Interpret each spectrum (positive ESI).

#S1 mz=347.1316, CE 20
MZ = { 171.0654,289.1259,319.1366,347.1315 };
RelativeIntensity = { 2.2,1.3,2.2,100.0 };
annotation = ["C8H11O4+ loss of C5H13NaO5","C11H22NaO7+ loss of C2H2O2","C12H24NaO8+ loss of CO","C13H24NaO9+ precursor"]
-> Ion C13H24NaO9+, likely [M+Na]+ of C13H24O9; structure open. This ion alone may not settle the call. Confidence 0.90.

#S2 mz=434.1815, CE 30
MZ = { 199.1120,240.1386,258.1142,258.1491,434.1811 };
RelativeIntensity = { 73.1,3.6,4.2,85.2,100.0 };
annotation = ["C14H15O+","C16H18NO+ loss of C6H10O7","","C16H20NO2+ loss of C6H8O6","C22H28NO8+ precursor"]
-> Tentative composition C22H28NO8+. Confidence 0.60.

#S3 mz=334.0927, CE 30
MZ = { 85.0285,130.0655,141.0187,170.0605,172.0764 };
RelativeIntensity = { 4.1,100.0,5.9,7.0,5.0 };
annotation = ["C4H5O2+","C9H8N+","C6H5O4+ loss of C10H11NO3","C11H8NO+ loss of C5H8O6","C11H10NO+ loss of C5H6O6"]
-> Ion formula C16H16NO7+; adduct and structure open. Confidence 0.99.
Candidates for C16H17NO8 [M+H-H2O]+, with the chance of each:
  7% Indolylacetylglucuronide, O=C(Cc1c[nH]c2ccccc12)OC1OC(C(=O)O)C(O)C(O)C1O
  4% O=C(O)Cc1cn(C2OC(C(=O)O)C(O)C(O)C2O)c2ccccc12 (in silico)
  89% other

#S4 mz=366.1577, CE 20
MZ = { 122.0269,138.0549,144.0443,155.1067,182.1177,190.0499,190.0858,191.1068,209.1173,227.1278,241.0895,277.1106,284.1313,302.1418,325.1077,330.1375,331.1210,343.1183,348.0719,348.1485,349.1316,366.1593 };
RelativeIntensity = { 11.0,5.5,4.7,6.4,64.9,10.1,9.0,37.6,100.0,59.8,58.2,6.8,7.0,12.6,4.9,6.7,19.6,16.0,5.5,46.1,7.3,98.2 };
annotation = ["C3H8NO2S+","C7H8NO2+","C9H6NO+","C9H15O2+","C10H16NO2+ loss of C5H12O5S","C10H8NO3+ loss of C5H20O4S","C11H12NO2+ loss of C4H16O5S","C12H15O2+ loss of C3H13NO5S","C12H17O3+ loss of C3H11NO4S","C12H19O4+ loss of C3H9NO3S","C12H17O3S+ loss of C3H11NO4","C12H21O5S+ loss of C3H7NO2","C14H22NO3S+ loss of CH6O4","C14H24NO4S+ loss of CH2O2 + H2O","","C15H24NO5S+ loss of 2 H2O","C15H23O6S+ loss of H2O + NH3","","","C15H26NO6S+ loss of H2O","C15H25O7S+ loss of NH3","C15H28NO7S+ precursor"]
-> Ion C15H28NO7S+, likely [M+H]+ of C15H27NO7S; structure open. Class: Carboxylic acids and derivatives. Confidence 0.97.

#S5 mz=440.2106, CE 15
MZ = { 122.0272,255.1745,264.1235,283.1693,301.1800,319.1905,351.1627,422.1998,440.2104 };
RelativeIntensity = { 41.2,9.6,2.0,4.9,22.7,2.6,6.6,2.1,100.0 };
annotation = ["C3H8NO2S+","C18H23O+ loss of C4H11NO5S","C14H18NO4+ loss of C8H16O2S","C19H23O2+ loss of C3H11NO4S","C19H25O3+ loss of C3H9NO3S","C19H27O4+ loss of C3H7NO2S","C19H27O4S+ loss of C3H7NO2","C22H32NO5S+ loss of H2O","C22H34NO6S+ precursor"]
-> Tentative composition C22H34NO6S+. Confidence 0.68.

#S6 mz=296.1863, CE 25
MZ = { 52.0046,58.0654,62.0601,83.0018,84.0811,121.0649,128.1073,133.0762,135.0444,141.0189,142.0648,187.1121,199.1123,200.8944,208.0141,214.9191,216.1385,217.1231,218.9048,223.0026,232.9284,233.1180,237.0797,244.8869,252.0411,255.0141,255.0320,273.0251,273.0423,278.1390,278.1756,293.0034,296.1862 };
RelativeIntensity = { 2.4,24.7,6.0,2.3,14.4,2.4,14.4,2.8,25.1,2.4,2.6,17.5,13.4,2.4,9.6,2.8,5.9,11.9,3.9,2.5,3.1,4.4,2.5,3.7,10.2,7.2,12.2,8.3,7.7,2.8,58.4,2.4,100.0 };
annotation = ["","C3H8N+","C2H8NO+","","C5H10N+","C8H9O+ loss of C8H17NO3","C7H14NO+ loss of C9H12O3","","C8H7O2+ loss of C8H19NO2","C6H5O4+ loss of C10H21N","C10H8N+ loss of C6H18O4","C13H15O+ loss of C3H11NO3","C14H15O+ loss of C2H11NO3","","","","C14H18NO+ loss of C2H8O3","C14H17O2+ loss of C2H9NO2","","","","C14H17O3+ loss of C2H9NO","","","","","","","","","C16H24NO3+ loss of H2O","","C16H26NO4+ precursor"]
-> Ion formula C16H26NO4+; adduct and structure open. Confidence 0.94.

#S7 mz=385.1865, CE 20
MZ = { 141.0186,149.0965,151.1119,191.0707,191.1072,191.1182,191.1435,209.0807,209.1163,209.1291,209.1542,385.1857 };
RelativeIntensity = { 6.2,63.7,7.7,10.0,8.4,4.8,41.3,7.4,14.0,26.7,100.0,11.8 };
annotation = ["C6H5O4+","C10H13O+","C10H15O+","C11H11O3+ loss of C8H18O5","C12H15O2+ loss of C7H14O6","","C13H19O+ loss of C6H10O7","C11H13O4+ loss of C8H16O4","","","C13H21O2+ loss of C6H8O6","C19H29O8+ precursor"]
-> Ion formula C19H29O8+; adduct and structure open. This ion alone may not settle the call. Confidence 0.95.

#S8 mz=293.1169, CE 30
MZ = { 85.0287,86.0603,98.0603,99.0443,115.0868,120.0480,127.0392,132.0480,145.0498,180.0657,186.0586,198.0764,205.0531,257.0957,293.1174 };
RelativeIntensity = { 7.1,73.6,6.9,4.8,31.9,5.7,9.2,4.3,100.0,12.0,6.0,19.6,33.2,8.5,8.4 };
annotation = ["C4H5O2+","C4H8NO+","C5H8NO+ loss of C6H13NO4S","C5H7O2+ loss of C6H14N2O3S","C5H11N2O+ loss of C6H10O4S","C4H10NOS+ loss of C7H11NO4","C6H7O3+ loss of C5H14N2O2S","C5H10NOS+ loss of C6H11NO4","C6H9O4+ loss of C5H12N2OS","C9H10NO3+ loss of C2H11NO2S","C8H12NO2S+ loss of C3H9NO3","C9H12NO4+ loss of C2H9NOS","C8H13O4S+ loss of C3H8N2O","C11H17N2O3S+ loss of 2 H2O","C11H21N2O5S+ precursor"]
-> Level 4: C11H21N2O5S+.

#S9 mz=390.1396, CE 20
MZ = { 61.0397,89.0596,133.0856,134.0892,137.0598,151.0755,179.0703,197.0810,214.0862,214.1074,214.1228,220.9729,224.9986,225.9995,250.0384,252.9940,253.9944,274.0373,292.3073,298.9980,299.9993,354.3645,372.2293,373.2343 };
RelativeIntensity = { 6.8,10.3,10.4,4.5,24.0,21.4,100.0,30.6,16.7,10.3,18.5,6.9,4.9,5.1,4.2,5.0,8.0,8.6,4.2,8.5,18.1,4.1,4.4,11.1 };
annotation = ["","C4H9O2+","C6H13O3+","","C8H9O2+","C9H11O2+","C10H11O3+","C10H13O4+ loss of C6H11NO6","C13H12NO2+ loss of C3H12O8","C10H16NO4+ loss of C6H8O6","C14H16NO+ loss of C2H8O9","","","","","","","","","","","","",""]
-> Ion formula C16H24NO10+; adduct and structure open. Confidence 0.98.

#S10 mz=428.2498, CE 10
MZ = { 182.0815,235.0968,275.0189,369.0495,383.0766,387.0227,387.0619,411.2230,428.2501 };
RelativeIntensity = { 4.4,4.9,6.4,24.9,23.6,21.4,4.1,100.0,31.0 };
annotation = ["C9H12NO3+","C13H15O4+ loss of C5H23NO6","","","","","","C18H35O10+ loss of NH3","C18H38NO10+ precursor"]
-> Ion formula C18H38NO10+; adduct and structure open. This ion alone may not settle the call. Confidence 0.91.

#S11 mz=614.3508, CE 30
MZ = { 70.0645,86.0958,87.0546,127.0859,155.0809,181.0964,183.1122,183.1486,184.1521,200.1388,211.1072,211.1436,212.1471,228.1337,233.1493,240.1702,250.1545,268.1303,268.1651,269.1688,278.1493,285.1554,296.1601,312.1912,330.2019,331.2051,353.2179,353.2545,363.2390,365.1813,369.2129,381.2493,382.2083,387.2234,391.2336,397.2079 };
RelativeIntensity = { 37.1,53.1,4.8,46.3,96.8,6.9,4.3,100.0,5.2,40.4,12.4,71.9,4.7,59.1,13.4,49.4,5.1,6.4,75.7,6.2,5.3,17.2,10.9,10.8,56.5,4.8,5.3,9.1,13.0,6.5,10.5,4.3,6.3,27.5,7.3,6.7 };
annotation = ["C4H8N+","C5H12N+","C3H7N2O+","C6H11N2O+","C7H11N2O2+","","C9H15N2O2+","C10H19N2O+","","C9H18N3O2+","C10H15N2O3+","C11H19N2O2+","","","C10H21N2O4+","C12H22N3O2+","C13H20N3O2+","","C13H22N3O3+","","","","C14H22N3O4+","C13H24N6O3+•","","","","","","C16H29O9+","","","","","","C18H29N4O6+"]
-> Ion C27H48N7O9+, likely [M+H]+ of C27H47N7O9; structure open. Confidence 1.00.

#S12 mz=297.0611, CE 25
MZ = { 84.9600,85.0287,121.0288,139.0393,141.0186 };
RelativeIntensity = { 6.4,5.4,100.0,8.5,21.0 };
annotation = ["","C4H5O2+","C7H5O2+ loss of C6H8O6","C7H7O3+ loss of C6H6O5","C6H5O4+ loss of C7H8O4"]
-> Ion formula C13H13O8+; adduct and structure open. Confidence 0.94.
Candidates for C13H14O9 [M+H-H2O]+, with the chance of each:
  21% 1-Salicylate glucuronide, O=C(O)c1ccccc1OC1OC(C(=O)O)C(O)C(O)C1O
  6% Salicylacyl glucuronide, O=C(OC1OC(C(=O)O)C(O)C(O)C1O)c1ccccc1O
  73% other

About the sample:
Organism listed for the study: Homo sapiens
Data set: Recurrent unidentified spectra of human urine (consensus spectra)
